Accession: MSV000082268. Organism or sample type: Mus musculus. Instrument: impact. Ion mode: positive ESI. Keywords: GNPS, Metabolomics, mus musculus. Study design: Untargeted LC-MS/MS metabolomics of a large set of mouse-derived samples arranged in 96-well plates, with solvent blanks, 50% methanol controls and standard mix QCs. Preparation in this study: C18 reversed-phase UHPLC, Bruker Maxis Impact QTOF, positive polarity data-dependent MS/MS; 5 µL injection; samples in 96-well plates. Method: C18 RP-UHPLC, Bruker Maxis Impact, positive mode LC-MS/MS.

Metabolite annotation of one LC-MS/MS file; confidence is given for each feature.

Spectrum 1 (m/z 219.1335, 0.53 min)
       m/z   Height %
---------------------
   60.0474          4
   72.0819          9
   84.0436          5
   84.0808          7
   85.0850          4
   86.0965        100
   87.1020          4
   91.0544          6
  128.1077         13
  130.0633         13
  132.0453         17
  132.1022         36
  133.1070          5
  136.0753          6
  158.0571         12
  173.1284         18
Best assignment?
Likely formula C9H18N2O4 ([M+H]+, ion C9H19N2O4+).
Chance of each structure for C9H18N2O4 [M+H]+: Serylleucine, CC(C)CC(NC(=O)C(N)CO)C(=O)O 0.30; Ser-Ile, CCC(C)C(NC(=O)C(N)CO)C(=O)O 0.06; none of these 0.64
Fragment ions: 173.1284 C8H17N2O2+ loss of CH2O2; 136.0753 C8H10NO+ loss of CH9NO3; 132.1022 C6H14NO2+ loss of C3H5NO2; 91.0544 C7H7+; 86.0965 C5H12N+; 84.0808 C5H10N+; 84.0436 C4H6NO+

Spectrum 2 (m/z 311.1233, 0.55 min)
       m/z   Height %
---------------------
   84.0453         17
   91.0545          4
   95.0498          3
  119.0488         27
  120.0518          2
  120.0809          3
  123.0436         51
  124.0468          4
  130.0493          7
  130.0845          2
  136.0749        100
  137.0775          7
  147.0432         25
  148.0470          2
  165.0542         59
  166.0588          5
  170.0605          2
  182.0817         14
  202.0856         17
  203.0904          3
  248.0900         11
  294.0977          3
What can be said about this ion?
[M+H]+, C14H18N2O6, NC(CCC(=O)NC(Cc1ccc(O)cc1)C(=O)O)C(=O)O, Glutamyltyrosine [level 2].
Fragment ions: 202.0856 C12H12NO2+; 165.0542 C9H9O3+ (*C(Cc1ccc(O)cc1)C(=O)O); 147.0432 C9H7O2+; 136.0749 C8H10NO+ tyrosine immonium; 130.0493 C5H8NO3+ (*C(=O)CCC(N)C(=O)O); 123.0436 C7H7O2+; 119.0488 C8H7O+; 95.0498 C6H7O+ (*c1ccc(O)cc1); 91.0545 C7H7+ benzyl/tropylium

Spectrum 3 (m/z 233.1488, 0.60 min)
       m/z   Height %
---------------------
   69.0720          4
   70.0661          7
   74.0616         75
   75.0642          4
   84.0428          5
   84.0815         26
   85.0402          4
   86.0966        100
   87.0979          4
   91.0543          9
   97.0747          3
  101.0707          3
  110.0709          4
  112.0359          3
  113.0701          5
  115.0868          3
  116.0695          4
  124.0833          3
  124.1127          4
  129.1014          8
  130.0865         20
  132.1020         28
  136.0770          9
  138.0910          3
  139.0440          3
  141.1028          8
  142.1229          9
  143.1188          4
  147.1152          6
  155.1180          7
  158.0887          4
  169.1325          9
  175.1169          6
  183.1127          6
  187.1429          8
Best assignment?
Likely formula C10H20N2O4 ([M+H]+, ion C10H21N2O4+).
Chance of each structure for C10H20N2O4 [M+H]+: Thr-Ile, CCC(C)C(NC(=O)C(N)C(C)O)C(=O)O 0.18; Threonylleucine, CC(C)CC(NC(=O)C(N)C(C)O)C(=O)O 0.06; none of these 0.76
Fragment ions: 187.1429 C9H19N2O2+ loss of CH2O2; 183.1127 C9H15N2O2+ loss of CH6O2; 169.1325 C9H17N2O+ loss of CH2O2 + H2O; 155.1180 C8H15N2O+ loss of C2H6O3; 142.1229 C8H16NO+ loss of C2H5NO3; 141.1028 C7H13N2O+ loss of C3H8O3; 132.1020 C6H14NO2+; 130.0865 C6H12NO2+; 124.1127 C8H14N+; 116.0695 C5H10NO2+; 113.0701 C5H9N2O+; 91.0543 C7H7+; 86.0966 C5H12N+; 84.0815 C5H10N+

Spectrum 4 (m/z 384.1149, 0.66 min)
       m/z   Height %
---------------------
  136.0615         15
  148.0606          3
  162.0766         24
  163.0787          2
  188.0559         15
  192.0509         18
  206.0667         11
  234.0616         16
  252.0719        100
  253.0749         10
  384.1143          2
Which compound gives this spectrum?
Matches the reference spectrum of S-N6-succinyladenosine. Formula C14H17N5O8, ion [M+H]+, structure O=C(O)CC(Nc1ncnc2c1ncn2C1OC(CO)C(O)C1O)C(=O)O.
Fragment ions: 384.1143 precursor; 252.0719 C9H10N5O4+ (*n1cnc2c(NC(CC(=O)O)C(=O)O)ncnc21); 234.0616 C9H8N5O3+; 206.0667 C8H8N5O2+; 192.0509 C7H6N5O2+; 188.0559 C8H6N5O+; 136.0615 C5H6N5+ protonated adenine

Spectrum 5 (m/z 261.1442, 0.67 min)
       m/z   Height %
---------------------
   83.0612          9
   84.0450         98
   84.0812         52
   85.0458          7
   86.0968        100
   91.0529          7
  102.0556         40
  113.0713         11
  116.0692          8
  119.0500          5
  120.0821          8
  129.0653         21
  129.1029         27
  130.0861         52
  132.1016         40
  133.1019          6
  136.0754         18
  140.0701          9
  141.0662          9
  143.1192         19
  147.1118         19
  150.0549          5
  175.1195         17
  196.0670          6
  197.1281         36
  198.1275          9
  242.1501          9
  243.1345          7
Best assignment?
Likely formula C11H20N2O5 ([M+H]+, ion C11H21N2O5+).
Chance of each structure for C11H20N2O5 [M+H]+: Glu-Leu, CC(C)CC(NC(=O)C(N)CCC(=O)O)C(=O)O 0.50; glutamylisoleucine, CCC(C)C(NC(=O)C(N)CCC(=O)O)C(=O)O 0.04; none of these 0.46
Fragment ions: 197.1281 C10H17N2O2+ loss of CH2O2 + H2O; 150.0549 C8H8NO2+; 141.0662 C6H9N2O2+; 140.0701 C7H10NO2+; 136.0754 C8H10NO+; 132.1016 C6H14NO2+; 130.0861 C6H12NO2+; 129.0653 C5H9N2O2+; 113.0713 C5H9N2O+; 102.0556 C4H8NO2+; 86.0968 C5H12N+; 84.0812 C5H10N+; 84.0450 C4H6NO+

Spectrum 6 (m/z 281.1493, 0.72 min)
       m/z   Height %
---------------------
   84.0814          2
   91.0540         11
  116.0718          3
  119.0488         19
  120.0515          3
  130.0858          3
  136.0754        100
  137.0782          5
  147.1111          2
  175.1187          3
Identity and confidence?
Formula C14H20N2O4, ion [M+H]+. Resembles Tyrosyl-Valine (CC(C)C(NC(=O)C(N)Cc1ccc(O)cc1)C(=O)O) but not peak for peak; possibly an isomer.
Fragment ions: 136.0754 C8H10NO+; 119.0488 C8H7O+; 91.0540 C7H7+

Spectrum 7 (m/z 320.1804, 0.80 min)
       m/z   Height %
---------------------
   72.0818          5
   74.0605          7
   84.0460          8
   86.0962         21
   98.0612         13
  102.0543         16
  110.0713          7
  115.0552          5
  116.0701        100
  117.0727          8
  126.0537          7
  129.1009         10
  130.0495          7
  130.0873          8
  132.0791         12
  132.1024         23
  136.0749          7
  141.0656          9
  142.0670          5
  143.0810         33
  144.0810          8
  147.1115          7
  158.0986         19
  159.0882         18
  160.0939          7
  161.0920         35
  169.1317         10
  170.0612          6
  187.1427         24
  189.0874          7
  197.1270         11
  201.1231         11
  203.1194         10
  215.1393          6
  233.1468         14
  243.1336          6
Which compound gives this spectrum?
Likely formula C13H25N3O6 ([M+H]+, ion C13H26N3O6+).
Chance of each structure for C13H25N3O6 [M+H]+: Ser-Thr-Ile, CCC(C)C(NC(=O)C(NC(=O)C(N)CO)C(C)O)C(=O)O 0.14; Ser-Thr-Leu, CC(C)CC(NC(=O)C(NC(=O)C(N)CO)C(C)O)C(=O)O 0.10; none of these 0.76
Fragment ions: 243.1336 C11H19N2O4+ loss of C2H7NO2; 215.1393 C10H19N2O3+; 201.1231 C9H17N2O3+; 197.1270 C10H17N2O2+; 189.0874 C7H13N2O4+; 187.1427 C9H19N2O2+; 161.0920 C6H13N2O3+; 144.0810 C10H10N+; 143.0810 C6H11N2O2+; 141.0656 C6H9N2O2+; 136.0749 C8H10NO+; 132.1024 C6H14NO2+; 130.0495 C5H8NO3+; 126.0537 C6H8NO2+; 116.0701 C5H10NO2+; 110.0713 C5H8N3+; 102.0543 C4H8NO2+; 86.0962 C5H12N+; 74.0605 C3H8NO+

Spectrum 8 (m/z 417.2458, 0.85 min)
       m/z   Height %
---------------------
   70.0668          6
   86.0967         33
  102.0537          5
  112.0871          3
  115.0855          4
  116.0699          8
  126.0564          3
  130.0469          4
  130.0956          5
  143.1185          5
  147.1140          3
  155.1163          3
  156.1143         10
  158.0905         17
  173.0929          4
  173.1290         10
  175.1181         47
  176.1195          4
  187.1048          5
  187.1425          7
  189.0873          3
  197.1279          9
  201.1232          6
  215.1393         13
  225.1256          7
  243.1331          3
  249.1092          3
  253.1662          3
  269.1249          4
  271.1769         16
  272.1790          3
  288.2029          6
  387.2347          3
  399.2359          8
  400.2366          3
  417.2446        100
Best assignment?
Likely formula C17H32N6O6 ([M+H]+, ion C17H33N6O6+).
Fragment ions: 417.2446 precursor; 387.2347 C16H31N6O5+ loss of CH2O; 288.2029 C12H26N5O3+; 243.1331 C11H19N2O4+; 225.1256 C14H15N3+•; 215.1393 C10H19N2O3+; 201.1232 C9H17N2O3+; 197.1279 C10H17N2O2+; 175.1181 C6H15N4O2+; 116.0699 C5H10NO2+; 115.0855 C5H11N2O+; 112.0871 C5H10N3+; 86.0967 C5H12N+

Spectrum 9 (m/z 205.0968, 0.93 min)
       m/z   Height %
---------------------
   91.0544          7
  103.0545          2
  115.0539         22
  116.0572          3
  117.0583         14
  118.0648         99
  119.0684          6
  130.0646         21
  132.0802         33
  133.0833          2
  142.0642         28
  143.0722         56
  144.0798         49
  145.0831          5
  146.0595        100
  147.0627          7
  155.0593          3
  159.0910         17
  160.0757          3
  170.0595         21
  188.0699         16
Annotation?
C11H12N2O2, seen as [M+H]+. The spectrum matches Tryptophan, NC(Cc1c[nH]c2ccccc12)C(=O)O (MSI level 2).
Fragment ions: 188.0699 C11H10NO2+ loss of NH3; 170.0595 C11H8NO+ loss of H2O + NH3; 159.0910 C10H11N2+ tryptophan immonium; 146.0595 C9H8NO+ loss of C2H5NO; 144.0798 C10H10N+ loss of CH3NO2; 143.0722 C10H9N+•; 142.0642 C10H8N+ loss of CH5NO2; 132.0802 C9H10N+ (*Cc1c[nH]c2ccccc12); 130.0646 C9H8N+ indolylmethyl (quinolinium); 118.0648 C8H8N+ (*c1c[nH]c2ccccc12); 115.0539 C9H7+ loss of C2H6N2O2; 91.0544 C7H7+

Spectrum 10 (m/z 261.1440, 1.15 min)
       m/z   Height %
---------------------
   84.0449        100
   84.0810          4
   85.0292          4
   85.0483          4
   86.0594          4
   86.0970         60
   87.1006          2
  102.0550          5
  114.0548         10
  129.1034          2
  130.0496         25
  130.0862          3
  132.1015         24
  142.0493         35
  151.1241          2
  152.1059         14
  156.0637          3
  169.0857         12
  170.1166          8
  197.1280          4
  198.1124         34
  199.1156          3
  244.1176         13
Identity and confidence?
[M+H]+ of C11H20N2O5: gamma-Glutamylleucine, CC(C)CC(NC(=O)CCC(N)C(=O)O)C(=O)O, or an isomer much like it.
Chance of each structure for C11H20N2O5 [M+H]+: gamma-Glutamylleucine, CC(C)CC(NC(=O)CCC(N)C(=O)O)C(=O)O 0.48; gamma-Glu-Ile, CCC(C)C(NC(=O)CCC(N)C(=O)O)C(=O)O 0.05; CC(C)CC(NC(CCC(N)=O)C(=O)O)C(=O)O 0.04; Glu-Leu, CC(C)CC(NC(=O)C(N)CCC(=O)O)C(=O)O 0.03; none of these 0.40
Fragment ions: 244.1176 C11H18NO5+ loss of NH3; 198.1124 C10H16NO3+ loss of CH5NO2; 170.1166 C9H16NO2+ loss of C2H5NO3; 169.0857 C9H13O3+ loss of C2H8N2O2; 152.1059 C9H14NO+; 142.0493 C6H8NO3+; 132.1015 C6H14NO2+; 130.0496 C5H8NO3+; 114.0548 C5H8NO2+; 102.0550 C4H8NO2+; 86.0970 C5H12N+; 84.0810 C5H10N+; 84.0449 C4H6NO+

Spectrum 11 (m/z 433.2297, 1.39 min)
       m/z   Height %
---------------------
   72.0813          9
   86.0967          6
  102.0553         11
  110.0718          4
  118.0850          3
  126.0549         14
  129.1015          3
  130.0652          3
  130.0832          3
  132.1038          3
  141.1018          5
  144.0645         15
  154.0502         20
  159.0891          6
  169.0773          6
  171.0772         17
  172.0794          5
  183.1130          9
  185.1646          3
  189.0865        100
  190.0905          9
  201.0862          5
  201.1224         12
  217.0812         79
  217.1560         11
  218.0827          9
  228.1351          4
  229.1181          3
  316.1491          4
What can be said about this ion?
Likely formula C18H32N4O8 ([M+H]+, ion C18H33N4O8+).
Chance of each structure for C18H32N4O8 [M+H]+: CC(C)C(NC(=O)C(NC(=O)C(CCC(=O)O)NC(=O)C(N)CO)C(C)C)C(=O)O (in silico) 0.18; none of these 0.82
Fragment ions: 316.1491 C13H22N3O6+; 217.1560 C13H19N3+•; 217.0812 C8H13N2O5+; 201.1224 C9H17N2O3+; 201.0862 C8H13N2O4+; 189.0865 C7H13N2O4+; 183.1130 C9H15N2O2+; 154.0502 C7H8NO3+; 144.0645 C6H10NO3+; 141.1018 C7H13N2O+; 126.0549 C6H8NO2+; 110.0718 C5H8N3+; 102.0553 C4H8NO2+; 86.0967 C5H12N+; 72.0813 C4H10N+

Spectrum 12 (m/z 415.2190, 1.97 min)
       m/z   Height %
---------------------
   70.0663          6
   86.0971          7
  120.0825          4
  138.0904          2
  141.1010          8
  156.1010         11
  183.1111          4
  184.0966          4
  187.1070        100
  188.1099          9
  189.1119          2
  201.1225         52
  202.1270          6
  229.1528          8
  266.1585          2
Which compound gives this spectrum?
Likely formula C18H30N4O7 ([M+H]+, ion C18H31N4O7+).
Chance of each structure for C18H30N4O7 [M+H]+: CCC(C)C(NC(=O)C(N)CC(=O)O)C(=O)N1CCCC1C(=O)NC(C)C(=O)O (in silico) 0.08; CC(C)CC(NC(=O)C(N)CC(=O)O)C(=O)N1CCCC1C(=O)NC(C)C(=O)O (in silico) 0.04; none of these 0.88
Fragment ions: 201.1225 C9H17N2O3+; 187.1070 C8H15N2O3+; 156.1010 C8H14NO2+; 141.1010 C7H13N2O+; 86.0971 C5H12N+

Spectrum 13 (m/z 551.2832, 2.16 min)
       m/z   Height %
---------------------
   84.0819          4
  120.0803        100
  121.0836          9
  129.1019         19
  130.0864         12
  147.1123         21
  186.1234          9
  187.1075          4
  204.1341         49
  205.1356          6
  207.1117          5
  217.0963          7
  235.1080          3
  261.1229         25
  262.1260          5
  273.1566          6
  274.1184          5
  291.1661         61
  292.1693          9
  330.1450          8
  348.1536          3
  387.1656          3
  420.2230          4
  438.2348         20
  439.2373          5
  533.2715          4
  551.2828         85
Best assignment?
Likely formula C25H38N6O8 ([M+H]+, ion C25H39N6O8+).
Chance of each structure for C25H38N6O8 [M+H]+: CC(=O)NC(C)C(=O)NC(Cc1ccccc1)C(=O)NC(CO)C(=O)NCC(=O)NC(CCCCN)C(=O)O (in silico) 0.23; none of these 0.77
Fragment ions: 551.2828 precursor; 533.2715 C25H37N6O7+ loss of H2O; 420.2230 C20H30N5O5+; 291.1661 C11H23N4O5+; 274.1184 C14H16N3O3+; 261.1229 C14H17N2O3+; 217.0963 C12H13N2O2+; 207.1117 C11H15N2O2+; 204.1341 C8H18N3O3+; 186.1234 C8H16N3O2+; 130.0864 C6H12NO2+

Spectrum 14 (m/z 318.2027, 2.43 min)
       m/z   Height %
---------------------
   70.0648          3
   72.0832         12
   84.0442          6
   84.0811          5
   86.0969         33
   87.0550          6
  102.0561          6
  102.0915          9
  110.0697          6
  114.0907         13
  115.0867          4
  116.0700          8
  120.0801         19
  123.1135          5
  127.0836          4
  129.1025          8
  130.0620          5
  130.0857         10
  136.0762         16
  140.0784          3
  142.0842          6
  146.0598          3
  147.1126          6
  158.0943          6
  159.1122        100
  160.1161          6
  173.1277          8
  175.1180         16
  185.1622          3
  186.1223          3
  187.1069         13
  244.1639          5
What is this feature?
Likely formula C14H27N3O5 ([M+H]+, ion C14H28N3O5+).
Chance of each structure for C14H27N3O5 [M+H]+: Ser-Val-Leu, CC(C)CC(NC(=O)C(NC(=O)C(N)CO)C(C)C)C(=O)O 0.13; Ser-Val-Ile, CCC(C)C(NC(=O)C(NC(=O)C(N)CO)C(C)C)C(=O)O 0.07; none of these 0.80
Fragment ions: 187.1069 C8H15N2O3+; 173.1277 C8H17N2O2+; 159.1122 C7H15N2O2+; 136.0762 C8H10NO+; 130.0857 C6H12NO2+; 116.0700 C5H10NO2+; 115.0867 C5H11N2O+; 114.0907 C6H12NO+; 102.0915 C5H12NO+; 87.0550 C3H7N2O+; 86.0969 C5H12N+; 84.0811 C5H10N+; 84.0442 C4H6NO+

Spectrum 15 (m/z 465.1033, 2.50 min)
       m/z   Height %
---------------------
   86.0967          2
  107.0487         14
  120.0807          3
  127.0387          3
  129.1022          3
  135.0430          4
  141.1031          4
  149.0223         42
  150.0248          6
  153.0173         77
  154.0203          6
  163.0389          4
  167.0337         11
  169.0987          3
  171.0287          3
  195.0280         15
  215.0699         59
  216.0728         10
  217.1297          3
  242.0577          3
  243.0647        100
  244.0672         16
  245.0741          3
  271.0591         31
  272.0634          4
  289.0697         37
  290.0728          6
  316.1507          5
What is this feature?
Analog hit: Hovetrichoside C | O=C1c2c(OC3OC(CO)C(O)C(O)C3O)cc(O)cc2OC1(O)Cc1ccc(O)cc1 | [M+H]+ | delta +13.9793 | +O -H2. Likely C21H20O12, observed as [M+H]+. Most simply CH2 oxidized to a carbonyl, position undetermined. The formula is firmer than the structure.
Fragment ions: 289.0697 C15H13O6+; 271.0591 C15H11O5+; 243.0647 C14H11O4+; 215.0699 C13H11O3+; 167.0337 C8H7O4+; 153.0173 C7H5O4+; 149.0223 C8H5O3+; 127.0387 C6H7O3+; 107.0487 C7H7O+

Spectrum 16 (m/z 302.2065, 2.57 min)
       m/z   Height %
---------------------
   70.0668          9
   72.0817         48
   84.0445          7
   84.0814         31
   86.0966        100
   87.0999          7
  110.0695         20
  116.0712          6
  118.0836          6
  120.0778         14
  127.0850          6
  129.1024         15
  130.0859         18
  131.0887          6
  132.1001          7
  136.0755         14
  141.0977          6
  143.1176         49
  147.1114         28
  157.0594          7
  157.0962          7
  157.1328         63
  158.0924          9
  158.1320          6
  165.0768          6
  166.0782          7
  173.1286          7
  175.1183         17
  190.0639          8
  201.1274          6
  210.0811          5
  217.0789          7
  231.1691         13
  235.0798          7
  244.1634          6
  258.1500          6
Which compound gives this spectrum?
Likely formula C14H27N3O4 ([M+H]+, ion C14H28N3O4+).
Chance of each structure for C14H27N3O4 [M+H]+: Ala-Ile-Val, CCC(C)C(NC(=O)C(C)N)C(=O)NC(C(=O)O)C(C)C 0.08; Ala-Val-Ile, CCC(C)C(NC(=O)C(NC(=O)C(C)N)C(C)C)C(=O)O 0.07; none of these 0.85
Fragment ions: 231.1691 C11H23N2O3+ loss of C3H5NO; 173.1286 C8H17N2O2+; 158.0924 C6H12N3O2+; 157.1328 C8H17N2O+; 157.0962 C7H13N2O2+; 157.0594 C6H9N2O3+; 143.1176 C7H15N2O+; 136.0755 C8H10NO+; 130.0859 C6H12NO2+; 116.0712 C5H10NO2+; 86.0966 C5H12N+; 84.0814 C5H10N+; 84.0445 C4H6NO+

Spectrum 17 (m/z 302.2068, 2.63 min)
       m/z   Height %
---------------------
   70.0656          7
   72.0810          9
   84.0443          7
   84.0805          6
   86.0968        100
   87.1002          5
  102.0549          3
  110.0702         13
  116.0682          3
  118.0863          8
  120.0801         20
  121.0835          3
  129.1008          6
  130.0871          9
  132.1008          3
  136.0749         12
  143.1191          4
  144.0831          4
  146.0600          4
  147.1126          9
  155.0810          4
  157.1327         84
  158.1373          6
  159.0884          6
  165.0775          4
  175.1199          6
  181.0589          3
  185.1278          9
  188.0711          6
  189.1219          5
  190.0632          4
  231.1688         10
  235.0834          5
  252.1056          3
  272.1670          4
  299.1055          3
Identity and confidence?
Likely formula C14H27N3O4 ([M+H]+, ion C14H28N3O4+).
Chance of each structure for C14H27N3O4 [M+H]+: Ala-Ile-Val, CCC(C)C(NC(=O)C(C)N)C(=O)NC(C(=O)O)C(C)C 0.10; Ala-Leu-Val, CC(C)CC(NC(=O)C(C)N)C(=O)NC(C(=O)O)C(C)C 0.05; none of these 0.85
Fragment ions: 231.1688 C11H23N2O3+ loss of C3H5NO; 189.1219 C8H17N2O3+; 185.1278 C9H17N2O2+; 157.1327 C8H17N2O+; 136.0749 C8H10NO+; 118.0863 C5H12NO2+; 110.0702 C5H8N3+; 86.0968 C5H12N+; 84.0805 C5H10N+; 84.0443 C4H6NO+; 72.0810 C4H10N+; 70.0656 C4H8N+

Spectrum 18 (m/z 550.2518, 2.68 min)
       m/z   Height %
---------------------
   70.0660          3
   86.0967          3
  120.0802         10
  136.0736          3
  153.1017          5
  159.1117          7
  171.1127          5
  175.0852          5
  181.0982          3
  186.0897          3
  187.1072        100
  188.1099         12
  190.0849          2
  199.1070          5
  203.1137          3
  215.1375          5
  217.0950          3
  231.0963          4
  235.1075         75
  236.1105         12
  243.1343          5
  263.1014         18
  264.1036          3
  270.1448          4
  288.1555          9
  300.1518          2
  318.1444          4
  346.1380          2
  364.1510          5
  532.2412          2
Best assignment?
Likely formula C25H35N5O9 ([M+H]+, ion C25H36N5O9+).
Chance of each structure for C25H35N5O9 [M+H]+: CC(NC(=O)C1CCCN1C(=O)C(NC(=O)C(Cc1ccccc1)NC(=O)C(N)CC(=O)O)C(C)O)C(=O)O (in silico) 0.21; none of these 0.79
Fragment ions: 318.1444 C16H20N3O4+; 288.1555 C12H22N3O5+; 263.1014 C13H15N2O4+; 235.1075 C12H15N2O3+; 199.1070 C9H15N2O3+; 187.1072 C8H15N2O3+; 171.1127 C8H15N2O2+; 159.1117 C7H15N2O2+; 153.1017 C8H13N2O+
